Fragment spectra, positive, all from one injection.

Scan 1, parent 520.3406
104.1059 : 184 <C5H14NO+>; 124.9997 : 57 <C2H6O4P+>; 184.0733 : 999; 185.0772 : 57; 502.3302 : 55; 520.3415 : 157 <precursor>
Assignment: Fragments are those of a lysophosphatidylcholine. Mass fits LPC 18:2, C26H50NO7P, as [M+H]+. It comes off at 6.8 min.

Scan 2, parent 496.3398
104.1058 : 168 <C5H14NO+>; 124.9987 : 91 <C2H6O4P+>; 184.0733 : 999; 185.0770 : 43; 258.1114 : 43; 313.2772 : 40; 478.3312 : 54; 496.3371 : 203 <precursor>
Assignment: Level 3: LPC 16:0 | C24H50NO7P | [M+H]+. It comes off at 7.0 min.

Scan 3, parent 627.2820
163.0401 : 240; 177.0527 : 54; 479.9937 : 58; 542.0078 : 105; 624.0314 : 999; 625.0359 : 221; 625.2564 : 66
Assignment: No annotation. It comes off at 4.4 min.

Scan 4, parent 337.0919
117.0326 : 52 <C8H5O+>; 135.0432 : 200 <C8H7O2+>; 145.0278 : 164 <C9H5O2+ (loss of C7H12O6)>; 163.0383 : 999 <C9H7O3+ (loss of C7H10O5)>; 164.0410 : 79
Assignment: Ion C16H17O8+, likely [M+H]+ of C16H16O8; structure open. Class: Cinnamic acids and derivatives. It comes off at 3.3 min.
Chance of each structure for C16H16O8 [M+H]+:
14% Dactylifric acid, O=C(C=Cc1ccc(O)c(O)c1)OC1C=C(C(=O)O)CC(O)C1O
9% 3-Caffeoylquinic acid lactone, O=C(C=Cc1ccc(O)c(O)c1)OC1CC2(O)CC(OC2=O)C1O
7% 4-o-caffeoylshikimic acid, O=C(C=Cc1ccc(O)c(O)c1)OC1C(O)C=C(C(=O)O)CC1O
5% O=C(C=Cc1ccc(O)c(O)c1)OC12CC(O)C(O)C(C1)OC2=O
65% none of these

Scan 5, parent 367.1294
117.0322 : 48 <C8H5O+>; 135.0448 : 176; 145.0279 : 148 <C9H5O2+>; 146.0603 : 84; 163.0383 : 999 <C9H7O3+ caffeoyl acylium>; 164.0415 : 86; 188.0699 : 124 <C11H10NO2+ (loss of C9H9NO3)>
Assignment: C20H18N2O5, seen as [M+H]+. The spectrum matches N-Caffeoyltryptophan, O=C(C=Cc1ccc(O)c(O)c1)NC(Cc1c[nH]c2ccccc12)C(=O)O (MSI level 2). It comes off at 4.4 min.

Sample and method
Sample origin: Coffea arabica
MS platform: maXis
Run details: caffeine: caffeinated; method: C18 reverse phase UHPLC, maXis Impact HD, ESI positive; latitude and longitude as deposited: 32.87 N, 117.23 W; material: solid coffee (ground or whole beans); extract: ethanol-water (19:1)
Project: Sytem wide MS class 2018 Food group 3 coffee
